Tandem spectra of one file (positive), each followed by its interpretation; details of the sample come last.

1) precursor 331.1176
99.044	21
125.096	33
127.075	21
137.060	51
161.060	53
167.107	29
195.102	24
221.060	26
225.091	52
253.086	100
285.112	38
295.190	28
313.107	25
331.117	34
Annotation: C18H19O6+; most likely C18H18O6 as [M+H]+. No structure assigned. Elutes at 3.2 min.
Structure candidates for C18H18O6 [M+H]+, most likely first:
- Ficusal, COc1cc(C2Oc3c(OC)cc(C=O)cc3C2CO)ccc1O 0.37
- COc1cc(O)cc(C2Oc3c(OC)cc(C=O)cc3C2CO)c1 0.04
- 3,4-bis(4-hydroxy-3-methoxyphenyl)oxolan-2-one, COc1cc(C2COC(=O)C2c2ccc(O)c(OC)c2)ccc1O 0.03
- none of these 0.56
Annotated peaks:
- 99.044 C5H7O2+
- 127.075 C7H11O2+
- 137.060 C8H9O2+ (C10H10O4 lost)
- 161.060 C10H9O2+ (C8H10O4 lost)
- 167.107 C10H15O2+ (C8H4O4 lost)
- 195.102 C11H15O3+ (C7H4O3 lost)
- 221.060 C15H9O2+ (C3H10O4 lost)
- 225.091 C15H13O2+ (C3H6O4 lost)
- 253.086 C16H13O3+ (C2H6O3 lost)
- 285.112 C17H17O4+ (CH2O2 lost)
- 313.107 C18H17O5+ (H2O lost)
- 331.117 C18H19O6+ precursor

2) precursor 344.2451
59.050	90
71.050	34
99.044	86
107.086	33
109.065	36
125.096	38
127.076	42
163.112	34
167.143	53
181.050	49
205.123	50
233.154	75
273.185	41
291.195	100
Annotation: C18H34NO5+; most likely C18H30O5 as [M+NH4]+. No structure assigned. Elutes at 3.2 min.
Annotated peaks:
- 59.050 C3H7O+
- 71.050 C4H7O+
- 99.044 C5H7O2+
- 107.086 C8H11+
- 109.065 C7H9O+
- 127.076 C7H11O2+
- 163.112 C11H15O+ (C7H19NO4 lost)
- 167.143 C11H19O+ (C7H15NO4 lost)
- 181.050 C9H9O4+ (C9H25NO lost)
- 233.154 C15H21O2+ (C3H13NO3 lost)
- 273.185 C18H25O2+ (H9NO3 lost)
- 291.195 C18H27O3+ (2 H2O + NH3 lost)

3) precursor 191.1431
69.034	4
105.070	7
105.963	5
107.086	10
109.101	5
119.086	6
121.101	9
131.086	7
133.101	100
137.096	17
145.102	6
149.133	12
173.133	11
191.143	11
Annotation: Ion formula C13H19O+; adduct and structure open. Elutes at 3.2 min.
Annotated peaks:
- 105.070 C8H9+ (C5H10O lost)
- 107.086 C8H11+ (C5H8O lost)
- 109.101 C8H13+ (C5H6O lost)
- 119.086 C9H11+ (C4H8O lost)
- 131.086 C10H11+ (C3H8O lost)
- 137.096 C9H13O+ (C4H6 lost)
- 145.102 C11H13+ (C2H6O lost)
- 149.133 C11H17+ (C2H2O lost)
- 173.133 C13H17+ (H2O lost)
- 191.143 C13H19O+ precursor

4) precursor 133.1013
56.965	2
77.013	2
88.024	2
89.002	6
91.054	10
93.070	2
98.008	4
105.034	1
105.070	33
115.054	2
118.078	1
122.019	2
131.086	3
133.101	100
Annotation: Ion formula C10H13+; adduct and structure open. Elutes at 3.2 min.
Annotated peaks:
- 91.054 C7H7+ (C3H6 lost)
- 93.070 C7H9+ (C3H4 lost)
- 105.070 C8H9+ (C2H4 lost)

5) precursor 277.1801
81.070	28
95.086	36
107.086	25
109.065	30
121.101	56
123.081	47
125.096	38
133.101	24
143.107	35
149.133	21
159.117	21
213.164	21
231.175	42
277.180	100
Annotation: Ion formula C17H25O3+; adduct and structure open. Elutes at 3.2 min.
Annotated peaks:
- 81.070 C6H9+ (C11H16O3 lost)
- 95.086 C7H11+ (C10H14O3 lost)
- 107.086 C8H11+ (C9H14O3 lost)
- 109.065 C7H9O+ (C10H16O2 lost)
- 143.107 C8H15O2+ (C9H10O lost)
- 149.133 C11H17+ (C6H8O3 lost)
- 159.117 C12H15+ (C5H10O3 lost)
- 213.164 C16H21+ (CH2O2 + H2O lost)
- 231.175 C16H23O+ (CH2O2 lost)
- 277.180 C17H25O3+ precursor

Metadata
Source: Homo sapiens
Instrument: Q Exactive
Preparation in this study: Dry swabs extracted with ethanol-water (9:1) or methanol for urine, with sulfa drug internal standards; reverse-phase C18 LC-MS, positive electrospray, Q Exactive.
Extract: ethanol-water (9:1)
Clinical group: healthy
Material: oral cavity
Method: C18 positive ESI, Q Exactive
Title: Amerindians UrbanizationGradient
